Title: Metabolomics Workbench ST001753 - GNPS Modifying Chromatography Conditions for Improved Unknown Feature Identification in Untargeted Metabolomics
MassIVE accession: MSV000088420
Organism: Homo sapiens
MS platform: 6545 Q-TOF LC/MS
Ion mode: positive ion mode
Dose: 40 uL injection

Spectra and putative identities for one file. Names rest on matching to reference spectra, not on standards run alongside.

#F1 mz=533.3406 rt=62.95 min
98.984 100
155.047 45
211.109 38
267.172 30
The ion is C24H55O8P2+. Class: Organic phosphoric acids and derivatives.
Structure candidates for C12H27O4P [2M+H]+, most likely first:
Tributyl phosphate, CCCCOP(=O)(OCCCC)OCCCC, p=0.30
something else, p=0.70
Annotated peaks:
98.984 H4O4P+
155.047 C4H12O4P+
211.109 C8H20O4P+
267.172 C12H28O4P+

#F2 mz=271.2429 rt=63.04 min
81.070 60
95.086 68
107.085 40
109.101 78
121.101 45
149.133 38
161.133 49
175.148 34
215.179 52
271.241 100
The ion is C20H31+.
Annotated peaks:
81.070 C6H9+ (C14H22 lost)
95.086 C7H11+ (C13H20 lost)
107.085 C8H11+ (C12H20 lost)
109.101 C8H13+ (C12H18 lost)
121.101 C9H13+ (C11H18 lost)
149.133 C11H17+ (C9H14 lost)
161.133 C12H17+ (C8H14 lost)
175.148 C13H19+ (C7H12 lost)
215.179 C16H23+ (C4H8 lost)
271.241 C20H31+ (precursor)

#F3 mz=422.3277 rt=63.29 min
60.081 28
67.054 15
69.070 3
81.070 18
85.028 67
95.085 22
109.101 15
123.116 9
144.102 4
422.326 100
[M+H]+ of CAR 18:3, C25H43NO4 (rule-based lipid annotation).
Annotated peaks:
60.081 C3H10N+
67.054 C5H7+
69.070 C5H9+
81.070 C6H9+
85.028 C4H5O2+
95.085 C7H11+
109.101 C8H13+
123.116 C9H15+
144.102 C7H14NO2+
422.326 C25H44NO4+ (precursor)

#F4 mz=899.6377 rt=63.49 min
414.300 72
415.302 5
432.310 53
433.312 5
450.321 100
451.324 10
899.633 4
The ion is C52H87N2O10+. Class: Steroids and steroid derivatives.
Annotated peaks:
414.300 C26H40NO3+
432.310 C26H42NO4+
450.321 C26H44NO5+
899.633 C52H87N2O10+ (precursor)

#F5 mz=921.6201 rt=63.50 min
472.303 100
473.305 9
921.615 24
The ion is C52H86N2NaO10+. Class: Steroids and steroid derivatives.
Annotated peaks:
472.303 C26H43NNaO5+
921.615 C52H86N2NaO10+ (precursor)

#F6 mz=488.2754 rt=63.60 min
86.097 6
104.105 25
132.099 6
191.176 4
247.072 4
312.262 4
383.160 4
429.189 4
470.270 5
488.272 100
No confident match or formula.

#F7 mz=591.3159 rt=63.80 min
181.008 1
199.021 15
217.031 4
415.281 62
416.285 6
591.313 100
Likely formula C30H48O10 ([M+Na]+, ion C30H48NaO10+). Class: Steroids and steroid derivatives.
Structure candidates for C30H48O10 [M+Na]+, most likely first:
chenodeoxycholoyl-24-O-(beta-glucuronate), CC(CCC(=O)OC1OC(C(=O)O)C(O)C(O)C1O)C1CCC2C3C(O)CC4CC(O)CCC4(C)C3CCC12C, p=0.18
hyodeoxycholate 6-O-(beta-glucuronate), CC(CCC(=O)O)C1CCC2C3CC(OC4OC(C(=O)O)C(O)C(O)C4O)C4CC(O)CCC4(C)C3CCC12C, p=0.10
CC(CCC(=O)O)C1CCC2C3C(O)CC4CC(OC5OC(C(=O)O)C(O)C(O)C5O)CCC4(C)C3CCC12C, p=0.07
deoxycholoyl-24-O-(beta-glucuronate), CC(CCC(=O)OC1OC(C(=O)O)C(O)C(O)C1O)C1CCC2C3CCC4CC(O)CCC4(C)C3CC(O)C12C, p=0.07
something else, p=0.58
Annotated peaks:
199.021 C6H8NaO6+
217.031 C6H10NaO7+
415.281 C24H40NaO4+ (C6H8O6 lost)
591.313 C30H48NaO10+ (precursor)

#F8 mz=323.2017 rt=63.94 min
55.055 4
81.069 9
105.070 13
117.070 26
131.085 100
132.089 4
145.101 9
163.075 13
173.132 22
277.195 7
The ion is C22H27O2+.
Annotated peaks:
55.055 C4H7+
81.069 C6H9+
105.070 C8H9+
117.070 C9H9+
131.085 C10H11+ (C12H16O2 lost)
145.101 C11H13+ (C11H14O2 lost)
163.075 C10H11O2+ (C12H16 lost)
173.132 C13H17+ (C9H10O2 lost)
277.195 C21H25+ (CH2O2 lost)

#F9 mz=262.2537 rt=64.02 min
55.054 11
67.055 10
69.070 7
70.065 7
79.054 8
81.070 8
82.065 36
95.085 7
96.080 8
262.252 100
The ion is C18H32N+.
Annotated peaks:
55.054 C4H7+
67.055 C5H7+ (C13H25N lost)
69.070 C5H9+ (C13H23N lost)
70.065 C4H8N+ (C14H24 lost)
79.054 C6H7+ (C12H25N lost)
81.070 C6H9+ (C12H23N lost)
82.065 C5H8N+ (C13H24 lost)
95.085 C7H11+ (C11H21N lost)
96.080 C6H10N+ (C12H22 lost)
262.252 C18H32N+ (precursor)

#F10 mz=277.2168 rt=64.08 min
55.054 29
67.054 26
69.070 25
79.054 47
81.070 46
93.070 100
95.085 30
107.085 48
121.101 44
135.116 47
C18H30O3, seen as [M+H-H2O]+: FA 18:3;O. The places of the oxygens and of any double bond are not determined.
Annotated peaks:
55.054 C4H7+
67.054 C5H7+
69.070 C5H9+
79.054 C6H7+ (C12H22O2 lost)
81.070 C6H9+ (C12H20O2 lost)
93.070 C7H9+ (C11H20O2 lost)
95.085 C7H11+ (C11H18O2 lost)
107.085 C8H11+ (C10H18O2 lost)
121.101 C9H13+ (C9H16O2 lost)
135.116 C10H15+ (C8H14O2 lost)

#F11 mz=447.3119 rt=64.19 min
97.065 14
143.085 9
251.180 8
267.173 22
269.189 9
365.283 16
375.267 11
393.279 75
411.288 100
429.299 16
Likely formula C27H42O5 ([M+H]+, ion C27H43O5+).
Structure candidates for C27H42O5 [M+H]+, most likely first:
7alpha,12alpha-dihydroxy-3-oxocholest-4-en-27-oic acid, CC(CCCC(C)C1CCC2C3C(O)CC4=CC(=O)CCC4(C)C3CC(O)C12C)C(=O)O, p=0.35
CC(CCC(O)C(C)C(=O)O)C1CCC2C3C(O)CC4=CC(=O)CCC4(C)C3CCC12C, p=0.07
something else, p=0.58
Annotated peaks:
97.065 C6H9O+
143.085 C11H11+
269.189 C19H25O+ (C8H18O4 lost)
365.283 C26H37O+ (CH6O4 lost)
375.267 C27H35O+ (H8O4 lost)
393.279 C27H37O2+ (3 H2O lost)
411.288 C27H39O3+ (2 H2O lost)
429.299 C27H41O4+ (H2O lost)

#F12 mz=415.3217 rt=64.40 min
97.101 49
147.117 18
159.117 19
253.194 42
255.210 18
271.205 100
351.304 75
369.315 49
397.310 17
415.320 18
The ion is C27H43O3+.
Annotated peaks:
97.101 C7H13+
147.117 C11H15+
159.117 C12H15+
253.194 C19H25+ (C8H18O3 lost)
255.210 C19H27+ (C8H16O3 lost)
271.205 C19H27O+ (C8H16O2 lost)
351.304 C26H39+ (CH2O2 + H2O lost)
369.315 C26H41O+ (CH2O2 lost)
397.310 C27H41O2+ (H2O lost)
415.320 C27H43O3+ (precursor)

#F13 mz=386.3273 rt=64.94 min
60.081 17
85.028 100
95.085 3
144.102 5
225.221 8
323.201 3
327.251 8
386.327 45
CAR 15:0, C22H43NO4, [M+H]+; acylcarnitine by its class-specific fragments.
Annotated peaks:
60.081 C3H10N+
85.028 C4H5O2+
144.102 C7H14NO2+
225.221 C15H29O+ (C7H15NO3 lost)
386.327 C22H44NO4+ (precursor)

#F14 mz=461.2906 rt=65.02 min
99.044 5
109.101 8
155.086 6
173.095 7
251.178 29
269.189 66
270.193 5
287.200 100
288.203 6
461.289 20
Likely formula C27H40O6 ([M+H]+, ion C27H41O6+). Class: Steroids and steroid derivatives.
Annotated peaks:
99.044 C5H7O2+
109.101 C8H13+
155.086 C12H11+
173.095 C12H13O+
251.178 C19H23+
269.189 C19H25O+ (C8H16O5 lost)
287.200 C19H27O2+ (C8H14O4 lost)
461.289 C27H41O6+ (precursor)

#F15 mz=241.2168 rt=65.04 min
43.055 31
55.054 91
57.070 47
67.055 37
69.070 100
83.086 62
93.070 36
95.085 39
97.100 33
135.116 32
The ion is C15H29O2+.
Annotated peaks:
43.055 C3H7+ (C12H22O2 lost)
55.054 C4H7+ (C11H22O2 lost)
57.070 C4H9+ (C11H20O2 lost)
67.055 C5H7+ (C10H22O2 lost)
69.070 C5H9+ (C10H20O2 lost)
83.086 C6H11+ (C9H18O2 lost)
93.070 C7H9+ (C8H20O2 lost)
95.085 C7H11+ (C8H18O2 lost)
97.100 C7H13+ (C8H16O2 lost)

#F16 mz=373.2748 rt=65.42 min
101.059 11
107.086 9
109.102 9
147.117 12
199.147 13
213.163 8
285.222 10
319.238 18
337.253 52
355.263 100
The ion is C24H37O3+. Class: Steroids and steroid derivatives.
Annotated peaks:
101.059 C5H9O2+
107.086 C8H11+
109.102 C8H13+
147.117 C11H15+
213.163 C16H21+ (C8H16O3 lost)
285.222 C20H29O+ (C4H8O2 lost)
337.253 C24H33O+ (2 H2O lost)
355.263 C24H35O2+ (H2O lost)

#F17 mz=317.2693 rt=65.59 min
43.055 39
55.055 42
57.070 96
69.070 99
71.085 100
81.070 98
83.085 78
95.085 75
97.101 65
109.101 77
Formula C18H36O4, ion [M+H]+. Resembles 9,10-Dihydroxystearic acid (CCCCCCCCC(O)C(O)CCCCCCCC(=O)O) but not peak for peak; possibly an isomer. Chain, branch and double-bond positions are not determined. (Fatty Acyls).
Annotated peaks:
55.055 C4H7+
57.070 C4H9+
69.070 C5H9+
71.085 C5H11+
81.070 C6H9+
83.085 C6H11+
95.085 C7H11+
97.101 C7H13+
109.101 C8H13+

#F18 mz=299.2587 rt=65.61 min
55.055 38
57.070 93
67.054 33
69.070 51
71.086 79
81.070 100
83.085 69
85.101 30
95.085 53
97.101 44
Likely formula C18H34O3 ([M+H]+, ion C18H35O3+). Class: Fatty Acyls.
Structure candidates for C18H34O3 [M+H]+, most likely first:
9-Oxooctadecanoic acid, CCCCCCCCCC(=O)CCCCCCCC(=O)O, p=0.46
10-Oxooctadecanoic acid, CCCCCCCCC(=O)CCCCCCCCC(=O)O, p=0.05
FA 18:1+1O, CCCCCCCCC1OC1CCCCCCCC(=O)O, p=0.04
something else, p=0.45
Annotated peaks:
55.055 C4H7+
57.070 C4H9+
67.054 C5H7+
69.070 C5H9+
71.086 C5H11+
81.070 C6H9+
83.085 C6H11+
85.101 C6H13+
95.085 C7H11+
97.101 C7H13+

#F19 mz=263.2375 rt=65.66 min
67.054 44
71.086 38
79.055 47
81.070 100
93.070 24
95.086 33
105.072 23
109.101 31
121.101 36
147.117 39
The ion is C18H31O+.
Annotated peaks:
67.054 C5H7+ (C13H24O lost)
71.086 C5H11+ (C13H20O lost)
81.070 C6H9+ (C12H22O lost)
93.070 C7H9+ (C11H22O lost)
95.086 C7H11+ (C11H20O lost)
109.101 C8H13+ (C10H18O lost)
121.101 C9H13+ (C9H18O lost)
147.117 C11H15+ (C7H16O lost)

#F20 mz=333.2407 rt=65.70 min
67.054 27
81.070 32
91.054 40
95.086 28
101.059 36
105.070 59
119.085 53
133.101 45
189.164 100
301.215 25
The ion is C21H33O3+.
Annotated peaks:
67.054 C5H7+
81.070 C6H9+
91.054 C7H7+
95.086 C7H11+
101.059 C5H9O2+
105.070 C8H9+
119.085 C9H11+
133.101 C10H13+
189.164 C14H21+ (C7H12O3 lost)
301.215 C20H29O2+ (CH4O lost)

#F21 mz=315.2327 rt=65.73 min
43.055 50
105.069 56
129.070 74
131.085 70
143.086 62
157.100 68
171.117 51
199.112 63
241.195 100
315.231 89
The ion is C21H31O2+.
Annotated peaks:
43.055 C3H7+
129.070 C10H9+ (C11H22O2 lost)
131.085 C10H11+ (C11H20O2 lost)
143.086 C11H11+ (C10H20O2 lost)
171.117 C13H15+ (C8H16O2 lost)
199.112 C14H15O+ (C7H16O lost)
241.195 C18H25+ (C3H6O2 lost)
315.231 C21H31O2+ (precursor)

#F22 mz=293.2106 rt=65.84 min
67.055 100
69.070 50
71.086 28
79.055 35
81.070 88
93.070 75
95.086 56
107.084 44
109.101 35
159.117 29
The ion is C18H29O3+.
Annotated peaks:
67.055 C5H7+
69.070 C5H9+
71.086 C5H11+
79.055 C6H7+
81.070 C6H9+
93.070 C7H9+
95.086 C7H11+ (C11H18O3 lost)
109.101 C8H13+ (C10H16O3 lost)
159.117 C12H15+ (C6H14O3 lost)

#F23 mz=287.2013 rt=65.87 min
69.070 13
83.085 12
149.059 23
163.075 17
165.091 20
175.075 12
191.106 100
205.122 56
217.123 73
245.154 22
The ion is C19H27O2+. Class: Prenol lipids.
Annotated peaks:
69.070 C5H9+
83.085 C6H11+
149.059 C9H9O2+ (C10H18 lost)
163.075 C10H11O2+ (C9H16 lost)
165.091 C10H13O2+ (C9H14 lost)
175.075 C11H11O2+ (C8H16 lost)
191.106 C12H15O2+ (C7H12 lost)
205.122 C13H17O2+ (C6H10 lost)
217.123 C14H17O2+ (C5H10 lost)
245.154 C16H21O2+ (C3H6 lost)

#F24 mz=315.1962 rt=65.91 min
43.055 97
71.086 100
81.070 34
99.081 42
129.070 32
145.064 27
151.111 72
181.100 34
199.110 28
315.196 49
The ion is C20H27O3+.
Annotated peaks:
43.055 C3H7+
71.086 C5H11+
81.070 C6H9+
99.081 C6H11O+
129.070 C10H9+ (C10H18O3 lost)
145.064 C10H9O+ (C10H18O2 lost)
151.111 C10H15O+ (C10H12O2 lost)
181.100 C14H13+ (C6H14O3 lost)
315.196 C20H27O3+ (precursor)

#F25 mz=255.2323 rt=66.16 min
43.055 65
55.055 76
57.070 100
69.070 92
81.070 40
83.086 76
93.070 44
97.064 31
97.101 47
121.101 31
The ion is C16H31O2+. Class: Fatty Acyls.
Annotated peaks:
43.055 C3H7+
55.055 C4H7+
57.070 C4H9+ (C12H22O2 lost)
69.070 C5H9+ (C11H22O2 lost)
81.070 C6H9+ (C10H22O2 lost)
83.086 C6H11+ (C10H20O2 lost)
93.070 C7H9+ (C9H22O2 lost)
97.064 C6H9O+ (C10H22O lost)
97.101 C7H13+ (C9H18O2 lost)
121.101 C9H13+ (C7H18O2 lost)

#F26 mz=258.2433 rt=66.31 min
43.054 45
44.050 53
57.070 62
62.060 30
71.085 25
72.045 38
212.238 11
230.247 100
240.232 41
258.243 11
Likely formula C15H31NO2 ([M+H]+, ion C15H32NO2+).
Structure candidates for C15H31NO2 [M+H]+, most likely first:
CCCCCCCCCCCCN(C=O)CCO (in silico), p=0.12
something else, p=0.88
Annotated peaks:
43.054 C3H7+
44.050 C2H6N+
57.070 C4H9+
62.060 C2H8NO+ (C13H24O lost)
71.085 C5H11+ (C10H21NO2 lost)
72.045 C3H6NO+ (C12H26O lost)
212.238 C14H30N+ (CH2O2 lost)
230.247 C14H32NO+ (CO lost)
240.232 C15H30NO+ (H2O lost)
258.243 C15H32NO2+ (precursor)

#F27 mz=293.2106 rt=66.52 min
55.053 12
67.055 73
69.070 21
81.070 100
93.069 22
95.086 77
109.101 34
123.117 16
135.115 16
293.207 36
The ion is C18H29O3+.
Annotated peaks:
55.053 C4H7+
67.055 C5H7+
69.070 C5H9+
81.070 C6H9+
93.069 C7H9+
95.086 C7H11+ (C11H18O3 lost)
109.101 C8H13+ (C10H16O3 lost)
123.117 C9H15+ (C9H14O3 lost)

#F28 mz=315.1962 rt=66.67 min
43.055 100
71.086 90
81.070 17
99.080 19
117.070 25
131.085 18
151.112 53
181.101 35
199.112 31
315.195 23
The ion is C20H27O3+.
Annotated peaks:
43.055 C3H7+
71.086 C5H11+
81.070 C6H9+
99.080 C6H11O+
117.070 C9H9+ (C11H18O3 lost)
131.085 C10H11+ (C10H16O3 lost)
151.112 C10H15O+ (C10H12O2 lost)
181.101 C14H13+ (C6H14O3 lost)
199.112 C14H15O+ (C6H12O2 lost)
315.195 C20H27O3+ (precursor)

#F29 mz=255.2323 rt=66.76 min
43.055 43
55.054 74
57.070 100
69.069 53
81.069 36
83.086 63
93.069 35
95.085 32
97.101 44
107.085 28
The ion is C16H31O2+. Class: Fatty Acyls.
Annotated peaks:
43.055 C3H7+
55.054 C4H7+
57.070 C4H9+ (C12H22O2 lost)
69.069 C5H9+ (C11H22O2 lost)
81.069 C6H9+ (C10H22O2 lost)
83.086 C6H11+ (C10H20O2 lost)
93.069 C7H9+ (C9H22O2 lost)
95.085 C7H11+ (C9H20O2 lost)
97.101 C7H13+ (C9H18O2 lost)
107.085 C8H11+ (C8H20O2 lost)

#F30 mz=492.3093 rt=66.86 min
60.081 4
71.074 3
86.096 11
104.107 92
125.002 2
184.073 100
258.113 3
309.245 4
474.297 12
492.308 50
Lipid: LPC 16:2 (C24H46NO7P, [M+H]+).
Annotated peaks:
86.096 C5H12N+
104.107 C5H14NO+
184.073 C5H15NO4P+
474.297 C24H45NO6P+ (H2O lost)
492.308 C24H47NO7P+ (precursor)
